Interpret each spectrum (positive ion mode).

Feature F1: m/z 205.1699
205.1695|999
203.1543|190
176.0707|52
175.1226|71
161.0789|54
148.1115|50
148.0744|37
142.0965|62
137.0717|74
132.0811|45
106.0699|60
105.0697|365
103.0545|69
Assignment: Likely formula C13H20N2 ([M+H]+, ion C13H21N2+). Eluted at 2.8 min.
Possible structures for C13H20N2 [M+H]+ (probability): 1-methyl-4-(2-phenylethyl)piperazine, CN1CCN(CCc2ccccc2)CC1 (0.27) | something else (0.73)
Fragment ions: 205.1695 C13H21N2+ precursor | 175.1226 C11H15N2+ (loss of C2H6) | 148.1115 C10H14N+ (loss of C3H7N) | 132.0811 C9H10N+ (loss of C4H11N) | 105.0697 C8H9+ (loss of C5H12N2) | 103.0545 C8H7+ (loss of C5H14N2)

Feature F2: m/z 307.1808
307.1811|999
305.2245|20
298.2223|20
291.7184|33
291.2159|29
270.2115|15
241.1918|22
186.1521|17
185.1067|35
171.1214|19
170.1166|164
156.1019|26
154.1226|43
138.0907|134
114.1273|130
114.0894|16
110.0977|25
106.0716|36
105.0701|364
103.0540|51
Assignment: Ion formula C20H23N2O+; adduct and structure open. Eluted at 2.9 min.
Fragment ions: 307.1811 C20H23N2O+ precursor | 185.1067 C12H13N2+ (loss of C8H10O) | 154.1226 C9H16NO+ (loss of C11H7N) | 138.0907 C8H12NO+ (loss of C12H11N) | 114.1273 C7H16N+ (loss of C13H7NO) | 105.0701 C8H9+ | 103.0540 C8H7+

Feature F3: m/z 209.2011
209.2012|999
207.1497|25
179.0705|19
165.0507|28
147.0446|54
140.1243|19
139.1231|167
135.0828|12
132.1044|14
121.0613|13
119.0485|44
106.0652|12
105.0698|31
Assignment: Ion formula C13H25N2+; adduct and structure open. Eluted at 2.9 min.
Fragment ions: 209.2012 C13H25N2+ precursor | 139.1231 C8H15N2+ (loss of C5H10) | 106.0652 C7H8N+ (loss of C6H17N) | 105.0698 C8H9+ (loss of C5H16N2)

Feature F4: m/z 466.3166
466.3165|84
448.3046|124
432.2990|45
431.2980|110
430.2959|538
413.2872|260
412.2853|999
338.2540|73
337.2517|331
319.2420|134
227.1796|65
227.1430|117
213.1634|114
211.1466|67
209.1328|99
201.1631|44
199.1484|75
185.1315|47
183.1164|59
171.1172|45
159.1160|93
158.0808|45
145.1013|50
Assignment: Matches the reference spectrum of glycocholic acid. Formula C26H43NO6, ion [M+H]+, structure C1(O)CC2C(C(O)CC3CC(O)CCC32C)C2CCC(C(C)CCC(O)=NCC(=O)O)C12C. Eluted at 3.0 min.
Fragment ions: 466.3165 C26H44NO6+ precursor | 448.3046 C26H42NO5+ (loss of H2O) | 430.2959 C26H40NO4+ (loss of 2 H2O) | 412.2853 C26H38NO3+ (loss of 3 H2O) | 337.2517 C24H33O+ (loss of C2H11NO5) | 319.2420 C24H31+ (loss of C2H13NO6) | 227.1796 C17H23+ | 227.1430 C16H19O+ | 213.1634 C16H21+ | 209.1328 C16H17+ | 201.1631 C15H21+ | 199.1484 C15H19+ | 183.1164 C14H15+ | 171.1172 C13H15+ | 159.1160 C12H15+ | 158.0808 C7H12NO3+ (piece *C(C)CCC(O)=NCC(=O)O)

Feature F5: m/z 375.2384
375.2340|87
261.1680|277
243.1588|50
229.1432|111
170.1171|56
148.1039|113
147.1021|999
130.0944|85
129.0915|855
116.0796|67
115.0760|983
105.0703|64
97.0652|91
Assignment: Likely formula C19H34O7 ([M+H]+, ion C19H35O7+). Eluted at 3.5 min.
Fragment ions: 375.2340 C19H35O7+ precursor | 243.1588 C13H23O4+ (loss of C6H12O3) | 229.1432 C12H21O4+ (loss of C7H14O3) | 147.1021 C7H15O3+ | 129.0915 C7H13O2+ | 115.0760 C6H11O2+ | 105.0703 C8H9+ | 97.0652 C6H9O+

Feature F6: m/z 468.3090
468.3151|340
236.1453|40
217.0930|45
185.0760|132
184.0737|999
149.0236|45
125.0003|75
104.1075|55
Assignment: [M+H]+ of LPC 14:0, C22H46NO7P (rule-based lipid annotation). Eluted at 3.7 min.
Fragment ions: 184.0737 C5H15NO4P+ | 149.0236 C8H5O3+ | 125.0003 C2H6O4P+ | 104.1075 C5H14NO+

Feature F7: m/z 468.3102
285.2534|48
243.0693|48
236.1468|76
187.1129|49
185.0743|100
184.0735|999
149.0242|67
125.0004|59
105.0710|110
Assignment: Ion formula C22H47NO7P+; adduct and structure open. Class: Glycerophospholipids. Eluted at 3.7 min.
Fragment ions: 184.0735 C5H15NO4P+ | 149.0242 C8H5O3+ | 125.0004 C2H6O4P+

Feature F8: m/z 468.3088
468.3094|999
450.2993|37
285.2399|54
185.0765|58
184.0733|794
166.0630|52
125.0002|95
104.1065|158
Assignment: Lipid: LPC 14:0 (C22H46NO7P, [M+H]+). The spectrum gives chain length, not branching or attachment site. Eluted at 3.9 min.
Fragment ions: 468.3094 C22H47NO7P+ precursor | 450.2993 C22H45NO6P+ (loss of H2O) | 184.0733 C5H15NO4P+ | 166.0630 C5H13NO3P+ | 125.0002 C2H6O4P+ | 104.1065 C5H14NO+

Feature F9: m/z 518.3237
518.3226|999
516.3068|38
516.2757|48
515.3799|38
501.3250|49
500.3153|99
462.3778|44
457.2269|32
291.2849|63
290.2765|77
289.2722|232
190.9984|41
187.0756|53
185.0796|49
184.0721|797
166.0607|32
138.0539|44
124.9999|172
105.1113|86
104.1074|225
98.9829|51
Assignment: LPC 18:3, C26H48NO7P, [M+H]+; lysophosphatidylcholine by its class-specific fragments. Double-bond position and branching are not determined. Eluted at 4.0 min.
Fragment ions: 518.3226 C26H49NO7P+ precursor | 500.3153 C26H47NO6P+ (loss of H2O) | 187.0756 C12H11O2+ | 184.0721 C9H12O4+• | 124.9999 C2H6O4P+ | 104.1074 C5H14NO+

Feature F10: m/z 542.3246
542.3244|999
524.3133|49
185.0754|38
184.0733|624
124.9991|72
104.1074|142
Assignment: LPC 20:5, C28H48NO7P, [M+H]+; lysophosphatidylcholine by its class-specific fragments. Double-bond position and branching are not determined. Eluted at 4.0 min.
Fragment ions: 542.3244 C28H49NO7P+ precursor | 524.3133 C28H47NO6P+ (loss of H2O) | 184.0733 C5H15NO4P+ | 124.9991 C2H6O4P+ | 104.1074 C5H14NO+

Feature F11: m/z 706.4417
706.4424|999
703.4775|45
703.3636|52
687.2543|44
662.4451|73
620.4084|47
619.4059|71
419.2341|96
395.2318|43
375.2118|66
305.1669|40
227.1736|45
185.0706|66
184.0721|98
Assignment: Precursor ion composition C39H65NO8P+; no structure assigned. Eluted at 4.3 min.
Fragment ions: 706.4424 C39H65NO8P+ precursor | 620.4084 C35H59NO6P+ (loss of C4H6O2) | 419.2341 C24H36O4P+ | 375.2118 C29H27+ | 184.0721 C9H12O4+•

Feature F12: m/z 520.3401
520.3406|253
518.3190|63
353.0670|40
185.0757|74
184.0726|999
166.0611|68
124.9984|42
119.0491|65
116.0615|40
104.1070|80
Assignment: LPC 18:2, C26H50NO7P, [M+H]+; lysophosphatidylcholine by its class-specific fragments. Eluted at 4.4 min.
Fragment ions: 520.3406 C26H51NO7P+ precursor | 184.0726 C5H15NO4P+ | 119.0491 C8H7O+ | 104.1070 C5H14NO+

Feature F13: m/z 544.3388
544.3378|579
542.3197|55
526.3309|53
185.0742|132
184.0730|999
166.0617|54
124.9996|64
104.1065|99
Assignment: lysophosphatidylcholine; LPC 20:4; C28H50NO7P; [M+H]+. Eluted at 4.4 min.
Fragment ions: 544.3378 C28H51NO7P+ precursor | 526.3309 C28H49NO6P+ (loss of H2O) | 184.0730 C5H15NO4P+ | 124.9996 C2H6O4P+ | 104.1065 C5H14NO+

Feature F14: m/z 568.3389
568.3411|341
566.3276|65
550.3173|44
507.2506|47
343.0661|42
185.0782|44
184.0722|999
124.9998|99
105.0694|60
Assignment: Ion formula C30H51NO7P+; adduct and structure open. Eluted at 4.5 min.
Fragment ions: 568.3411 C30H51NO7P+ precursor | 184.0722 C9H12O4+• | 124.9998 C2H6O4P+ | 105.0694 C8H9+

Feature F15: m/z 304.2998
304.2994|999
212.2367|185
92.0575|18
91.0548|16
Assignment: Benzododecinium, CCCCCCCCCCCC[N+](C)(C)Cc1ccccc1 or a close isomer (C21H38N, [M]+). Eluted at 4.8 min.
Possible structures for C21H38N [M]+ (probability): Benzododecinium, CCCCCCCCCCCC[N+](C)(C)Cc1ccccc1 (0.96) | something else (0.04)
Fragment ions: 304.2994 C21H38N+ precursor | 212.2367 C14H30N+ (loss of C7H8) | 91.0548 C7H7+

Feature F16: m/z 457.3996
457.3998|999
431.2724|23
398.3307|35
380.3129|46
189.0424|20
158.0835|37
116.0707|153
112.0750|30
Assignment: Ion formula C26H53N2O4+; adduct and structure open. Eluted at 4.8 min.
Fragment ions: 457.3998 C26H53N2O4+ precursor | 116.0707 C5H10NO2+ | 112.0750 C6H10NO+

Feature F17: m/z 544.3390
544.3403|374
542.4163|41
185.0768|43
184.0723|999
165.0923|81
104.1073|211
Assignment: [M+H]+ of LPC 20:4, C28H50NO7P (rule-based lipid annotation). The chain is known only by its carbons and double bonds. Eluted at 4.9 min.
Fragment ions: 544.3403 C28H51NO7P+ precursor | 184.0723 C9H12O4+• | 104.1073 C5H14NO+

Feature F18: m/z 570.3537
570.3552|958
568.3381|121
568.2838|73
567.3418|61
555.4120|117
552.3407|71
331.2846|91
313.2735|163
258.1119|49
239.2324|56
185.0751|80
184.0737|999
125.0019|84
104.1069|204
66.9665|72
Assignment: lysophosphatidylcholine; LPC 22:5; C30H52NO7P; [M+H]+. The chain is known only by its carbons and double bonds. Eluted at 5.0 min.
Fragment ions: 570.3552 C30H53NO7P+ precursor | 331.2846 C19H39O4+ | 313.2735 C19H37O3+ | 258.1119 C15H16NO3+ | 184.0737 C5H15NO4P+ | 104.1069 C5H14NO+

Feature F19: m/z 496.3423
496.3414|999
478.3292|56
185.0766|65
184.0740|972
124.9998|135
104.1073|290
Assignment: LPC 16:0, C24H50NO7P, [M+H]+; lysophosphatidylcholine by its class-specific fragments. The spectrum gives chain length, not branching or attachment site. Eluted at 5.1 min.
Fragment ions: 496.3414 C24H51NO7P+ precursor | 478.3292 C24H49NO6P+ (loss of H2O) | 184.0740 C5H15NO4P+ | 124.9998 C2H6O4P+ | 104.1073 C5H14NO+

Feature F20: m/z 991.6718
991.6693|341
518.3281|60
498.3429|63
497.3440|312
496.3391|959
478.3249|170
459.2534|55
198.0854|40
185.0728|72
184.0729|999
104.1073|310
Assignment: Ion formula C48H101N2O14P2+; adduct and structure open. Eluted at 5.1 min.
Fragment ions: 991.6693 C48H101N2O14P2+ precursor | 518.3281 C33H44NO4+ | 496.3391 C24H51NO7P+ | 184.0729 C5H15NO4P+ | 104.1073 C5H14NO+

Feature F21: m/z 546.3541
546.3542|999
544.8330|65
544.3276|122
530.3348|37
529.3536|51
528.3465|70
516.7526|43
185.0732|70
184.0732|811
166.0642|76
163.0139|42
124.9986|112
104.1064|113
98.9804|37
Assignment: Level 3: LPC 20:3 | C28H52NO7P | [M+H]+. The chain is known only by its carbons and double bonds. Eluted at 5.2 min.
Fragment ions: 546.3542 C28H53NO7P+ precursor | 528.3465 C28H51NO6P+ (loss of H2O) | 184.0732 C5H15NO4P+ | 166.0642 C12H8N+ | 104.1064 C5H14NO+

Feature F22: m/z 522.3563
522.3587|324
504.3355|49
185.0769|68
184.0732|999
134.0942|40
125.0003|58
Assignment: Ion formula C26H53NO7P+; adduct and structure open. Eluted at 5.2 min.
Fragment ions: 522.3587 C26H53NO7P+ precursor | 184.0732 C5H15NO4P+ | 125.0003 C2H6O4P+

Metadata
Species: Cyanobacteria
MS platform: maXis
Project: Cyanobacteria Plate 32 33 34
Tags: cyanobacterial extracts
